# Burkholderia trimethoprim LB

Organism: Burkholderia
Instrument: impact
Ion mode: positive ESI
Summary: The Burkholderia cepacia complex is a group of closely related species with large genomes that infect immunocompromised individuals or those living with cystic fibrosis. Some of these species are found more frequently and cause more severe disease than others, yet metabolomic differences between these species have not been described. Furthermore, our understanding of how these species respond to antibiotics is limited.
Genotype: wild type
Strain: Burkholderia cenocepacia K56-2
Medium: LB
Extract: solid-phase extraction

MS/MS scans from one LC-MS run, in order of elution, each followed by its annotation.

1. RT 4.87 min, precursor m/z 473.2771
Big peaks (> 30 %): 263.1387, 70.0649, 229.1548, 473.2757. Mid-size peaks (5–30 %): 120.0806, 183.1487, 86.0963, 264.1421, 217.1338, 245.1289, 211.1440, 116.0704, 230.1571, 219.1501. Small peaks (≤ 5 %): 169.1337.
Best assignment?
Composition C25H37N4O5+; not identified further. Another ion of the same compound would help confirm this. Confidence 0.95.
Annotated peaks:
  70.0649 C4H8N+
  86.0963 C5H12N+
  116.0704 C5H10NO2+
  120.0806 C8H10N+
  169.1337 C9H17N2O+
  183.1487 C10H19N2O+
  211.1440 C11H19N2O2+
  217.1338 C13H17N2O+
  229.1548 C11H21N2O3+
  245.1289 C14H17N2O2+
  263.1387 C14H19N2O3+
  473.2757 C25H37N4O5+ precursor

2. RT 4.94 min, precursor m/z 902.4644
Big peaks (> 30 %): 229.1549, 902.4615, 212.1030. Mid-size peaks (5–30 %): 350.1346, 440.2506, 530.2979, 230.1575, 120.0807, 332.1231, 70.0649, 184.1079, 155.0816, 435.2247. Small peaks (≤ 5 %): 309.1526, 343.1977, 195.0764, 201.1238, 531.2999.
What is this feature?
C42H64N9O13+; most likely C42H63N9O13 as [M+H]+. No structure assigned. Likely class: Peptidomimetics. Confidence 0.93.
Annotated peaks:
  70.0649 C4H8N+
  120.0807 C8H10N+
  155.0816 C7H11N2O2+
  184.1079 C8H14N3O2+
  195.0764 C9H11N2O3+
  201.1238 C9H17N2O3+
  212.1030 C9H14N3O3+
  229.1549 C11H21N2O3+
  332.1231 C16H18N3O5+
  902.4615 C42H64N9O13+ precursor
Structure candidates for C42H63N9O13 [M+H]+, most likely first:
  CCC(C)C(NC(=O)C1CCCN1C(=O)C(CC(N)=O)NC(=O)C1CCCN1C(=O)C(NC(=O)C(CC(=O)O)NC(=O)C(CO)NC(=O)C(N)Cc1ccccc1)C(C)CC)C(=O)O, p=14%
  none of these, p=86%

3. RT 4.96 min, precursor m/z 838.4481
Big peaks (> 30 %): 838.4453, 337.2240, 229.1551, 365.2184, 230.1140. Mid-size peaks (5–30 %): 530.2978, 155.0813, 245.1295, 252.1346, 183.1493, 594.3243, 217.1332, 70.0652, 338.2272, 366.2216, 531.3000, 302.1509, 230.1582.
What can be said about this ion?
C41H60N9O10+; most likely C41H59N9O10 as [M+H]+. No structure assigned. Likely class: Peptidomimetics. Confidence 0.90.
Annotated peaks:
  70.0652 C4H8N+
  155.0813 C7H11N2O2+
  183.1493 C10H19N2O+
  217.1332 C13H17N2O+
  229.1551 C11H21N2O3+
  252.1346 C12H18N3O3+
  302.1509 C18H22O4+•
  337.2240 C17H29N4O3+
  594.3243 C27H44N7O8+
  838.4453 C41H60N9O10+ precursor
Structure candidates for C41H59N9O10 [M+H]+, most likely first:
  CCC(C)C(NC(=O)C1CCCN1C(=O)CNC(=O)C1CCCN1C(=O)C(Cc1ccccc1)NC(=O)C1CCCN1)C(=O)N1CCCC1C(=O)NC(CC(N)=O)C(=O)O, p=43%
  CC(C)CC(NC(=O)C1CCCN1C(=O)CNC(=O)C1CCCN1C(=O)C(Cc1ccccc1)NC(=O)C1CCCN1)C(=O)N1CCCC1C(=O)NC(CC(N)=O)C(=O)O (in silico), p=3%
  none of these, p=54%
